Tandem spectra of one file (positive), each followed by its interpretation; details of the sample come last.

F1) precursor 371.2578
INTENSE [over 20%]:
173.1325 [C13H17+] 133.1012 [C10H13+] 267.2106 [C20H27+] 161.1325 [C12H17+] 307.2418 [C23H31+ (CH2O2 + H2O lost)] 147.1169 [C11H15+] 185.1325 [C14H17+] 121.1013 [C9H13+] 225.1638 [C17H21+] 159.1169 [C12H15+]
Composition C24H35O3+; not identified further. Confidence 0.99. Retention 9.6 min.

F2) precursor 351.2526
INTENSE [over 20%]:
121.1013 [C9H13+] 291.2314 [C19H31O2+ (C2H4O2 lost)] 273.2208 [C19H29O+ (C2H6O3 lost)] 149.1324 [C11H17+] 135.1168 [C10H15+] 109.1014 [C8H13+] 95.0859 [C7H11+] 107.0858 [C8H11+] 123.1169 [C9H15+] 83.0860 [C6H11+]
C21H35O4+; most likely C21H34O4 as [M+H]+. No structure assigned. Likely class: Prenol lipids. Confidence 0.97. Retention 9.6 min.

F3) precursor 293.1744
INTENSE [over 20%]:
247.1691 [C16H23O2+ (CH2O2 lost)] 81.0704 [C6H9+] 95.0859 [C7H11+] 229.1585 [C16H21O+ (CH2O2 + H2O lost)] 109.1014 [C8H13+] 119.0856 [C9H11+] 107.0858 [C8H11+] 67.0548 [C5H7+] 93.0703 [C7H9+] 69.0705 [C5H9+]
Composition C17H25O4+; not identified further. Confidence 0.99. Retention 9.6 min.

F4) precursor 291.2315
INTENSE [over 20%]:
149.1324 [C11H17+] 135.1167 [C10H15+] 95.0859 [C7H11+] 121.1012 [C9H13+] 107.0858 [C8H11+] 81.0704 [C6H9+] 109.1014 [C8H13+] 93.0703 [C7H9+] 97.1015 [C7H13+] 83.0860 [C6H11+]
Composition C19H31O2+; not identified further. Confidence 1.00. May be an in-source fragment of F2. Retention 9.6 min.

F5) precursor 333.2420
INTENSE [over 20%]:
273.2208 [C19H29O+ (C2H4O2 lost)] 69.0705 [C5H9+] 81.0704 [C6H9+] 95.0859 [C7H11+] 121.1013 [C9H13+] 109.1014 [C8H13+] 107.0858 [C8H11+] 147.1167 [C11H15+] 133.1012 [C10H13+] 315.1953
Composition C21H33O3+; not identified further. Confidence 1.00. Retention 9.6 min.

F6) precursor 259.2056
INTENSE [over 20%]:
259.2052 [C18H27O+ precursor] 217.1588 [C15H21O+ (C3H6 lost)] 147.0806 [C10H11O+] 147.1170 [C11H15+] 199.1480 [C15H19+ (C3H8O lost)] 171.1163 [C13H15+ (C5H12O lost)] 95.0860 [C7H11+] 173.1327 [C13H17+ (C5H10O lost)]
MODERATE [5 to 20%]:
133.1012 [C10H13+] 185.1324 [C14H17+ (C4H10O lost)]
Composition C18H27O+; not identified further. Confidence 0.99. Retention 9.8 min.

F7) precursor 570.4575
INTENSE [over 20%]:
89.0601 [C4H9O2+] 133.0859 [C6H13O3+]
MODERATE [5 to 20%]:
177.1120 [C8H17O4+] 74.0970
FAINT [up to 5%]:
90.0635
C29H64NO9+; most likely C29H60O9 as [M+NH4]+. No structure assigned. Confidence 0.96. Retention 9.8 min.
Possible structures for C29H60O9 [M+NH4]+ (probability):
CCCCCCCCCCCC(C)OCCOCCOCCOCCOCCOCCOCCOCCO, p=0.26
CCCCCCCCCCCCCOCCOCCOCCOCCOCCOCCOCCOCCO, p=0.14
CCCCCCCCCCC(CC)OCCOCCOCCOCCOCCOCCOCCOCCO (in silico), p=0.04
CCCCCCC(CCCCCC)OCCOCCOCCOCCOCCOCCOCCOCCO (in silico), p=0.03
something else, p=0.53

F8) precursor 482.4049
INTENSE [over 20%]:
89.0602 133.0860
MODERATE [5 to 20%]:
177.1121 283.1749 [C12H27O7+]
FAINT [up to 5%]:
90.0635
C25H56NO7+; most likely C25H52O7 as [M+NH4]+. No structure assigned. Likely class: Organooxygen compounds. Confidence 0.91. Retention 9.9 min.
Possible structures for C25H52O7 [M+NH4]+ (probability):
CCCCCCCCCCCCCOCCOCCOCCOCCOCCOCCO, p=0.28
CCCCCCCCCCCC(C)OCCOCCOCCOCCOCCOCCO (in silico), p=0.06
something else, p=0.66

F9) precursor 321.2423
INTENSE [over 20%]:
191.1792 [C14H23+] 95.0860 [C7H11+]
MODERATE [5 to 20%]:
109.1015 [C8H13+] 192.1822 135.1167 [C10H15+] 121.1014 [C9H13+] 81.0704 [C6H9+] 62.0608 69.0706 [C5H9+] 149.1326 [C11H17+]
C20H33O3+; most likely C20H32O3 as [M+H]+. No structure assigned. Confidence 0.78. Retention 10.0 min.

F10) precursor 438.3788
INTENSE [over 20%]:
89.0602 133.0859
MODERATE [5 to 20%]:
239.1487 [C10H23O6+] 74.0970 57.0706 [C4H9+] 71.0861 [C5H11+] 177.1121 284.1283 90.9770 285.1357
C23H52NO6+; most likely C23H48O6 as [M+NH4]+. No structure assigned. Confidence 0.91. Retention 10.0 min.
Possible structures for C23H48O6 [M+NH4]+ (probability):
2-[2-[2-[2-(2-tridecoxyethoxy)ethoxy]ethoxy]ethoxy]ethanol, CCCCCCCCCCCCCOCCOCCOCCOCCOCCO, p=0.19
CCCCCCCCCCCC(C)OCCOCCOCCOCCOCCO (in silico), p=0.13
something else, p=0.68

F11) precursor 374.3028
INTENSE [over 20%]:
374.3025 [C22H41NNaO2+ precursor] 89.0601
MODERATE [5 to 20%]:
74.0969 [C4H12N+] 133.0859
FAINT [up to 5%]:
57.0706 [C4H9+] 71.0861 [C5H11+] 195.1231 90.9769 85.1013 [C6H13+] 69.0702 [C5H9+]
Composition C22H41NNaO2+; not identified further. Another ion of the same compound would help confirm this. Confidence 0.98. Retention 10.0 min.

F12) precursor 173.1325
INTENSE [over 20%]:
131.0856 [C10H11+ (C3H6 lost)] 173.1324 [C13H17+ precursor]
MODERATE [5 to 20%]:
132.0895 57.0341 132.0806 148.0967 149.9404 146.0813
FAINT [up to 5%]:
104.0710 118.0654
Composition C13H17+; not identified further. Confidence 0.97. Retention 10.0 min.

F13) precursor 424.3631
INTENSE [over 20%]:
89.0602 74.0970 133.0859 239.1477
MODERATE [5 to 20%]:
57.0704 [C4H9+] 359.1584 195.1239 [C8H19O5+] 95.0854 [C7H11+] 286.8955 273.8050
Composition C22H50NO6+; not identified further. Likely class: Organooxygen compounds. Confidence 0.98. Retention 10.4 min.

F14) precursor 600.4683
INTENSE [over 20%]:
74.0970 89.0601 [C4H9O2+] 133.0859 [C6H13O3+]
MODERATE [5 to 20%]:
57.0705 [C4H9+] 177.1120 [C8H17O4+] 87.0445 [C4H7O2+]
FAINT [up to 5%]:
81.0703 [C6H9+] 95.0856 [C7H11+]
Composition C30H66NO10+; not identified further. Likely class: Organooxygen compounds. Confidence 0.99. Retention 10.5 min.

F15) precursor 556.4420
INTENSE [over 20%]:
89.0602 [C4H9O2+] 74.0970 133.0860 [C6H13O3+]
MODERATE [5 to 20%]:
177.1116 [C8H17O4+] 57.0705 [C4H9+] 226.1804 [C13H24NO2+]
Composition C28H62NO9+; not identified further. Likely class: Organooxygen compounds. Confidence 1.00. Retention 10.6 min.

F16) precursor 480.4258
INTENSE [over 20%]:
89.0602 74.0970 133.0860
MODERATE [5 to 20%]:
57.0706 [C4H9+] 283.1749 71.0861 [C5H11+] 177.1122 85.1017 [C6H13+] 217.9535
Composition C26H58NO6+; not identified further. Likely class: Organooxygen compounds. Confidence 0.98. Retention 10.6 min.

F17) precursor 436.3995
INTENSE [over 20%]:
89.0602 74.0970 133.0859 57.0705 [C4H9+]
MODERATE [5 to 20%]:
239.1489 71.0860 [C5H11+] 85.1016 [C6H13+] 195.1220 177.1124 151.0964 [C6H15O4+]
Composition C24H54NO5+; not identified further. Likely class: Organooxygen compounds. Confidence 0.99. Retention 10.6 min.

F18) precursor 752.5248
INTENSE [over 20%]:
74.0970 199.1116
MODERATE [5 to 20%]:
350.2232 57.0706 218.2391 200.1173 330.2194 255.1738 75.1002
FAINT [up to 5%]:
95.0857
Unassigned. Retention 10.7 min.

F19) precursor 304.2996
INTENSE [over 20%]:
304.2993 [C21H38N+ precursor] 80.0499 [C5H6N+]
MODERATE [5 to 20%]:
129.9875 62.9823 57.0705 [C4H9+] 219.2289
FAINT [up to 5%]:
91.0545 [C7H7+] 90.9768 71.0860 [C5H11+] 85.1015 [C6H13+]
Cetylpyridinium, CCCCCCCCCCCCCCCC[n+]1ccccc1 or a close isomer (C21H38N, [M]+). Likely class: Pyridines and derivatives. Confidence 0.91. Retention 10.7 min.
Possible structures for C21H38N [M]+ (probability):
Cetylpyridinium, CCCCCCCCCCCCCCCC[n+]1ccccc1, p=0.91
something else, p=0.09

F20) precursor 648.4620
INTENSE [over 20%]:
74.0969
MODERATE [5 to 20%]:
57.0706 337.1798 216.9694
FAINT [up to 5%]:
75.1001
No confident match or formula. Retention 10.8 min.

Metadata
Source given for the study: environmental samples
Instrument: Q Exactive HF
Preparation in this study: Soil extracts analysed by LC-MS/MS on a Q Exactive HF in positive mode.
Material: forest soil
Method: positive mode LC-MS/MS, Q Exactive HF
Setting: forest
Data set: Tuebingen Forest Soil Meta-Metabolome
Accession: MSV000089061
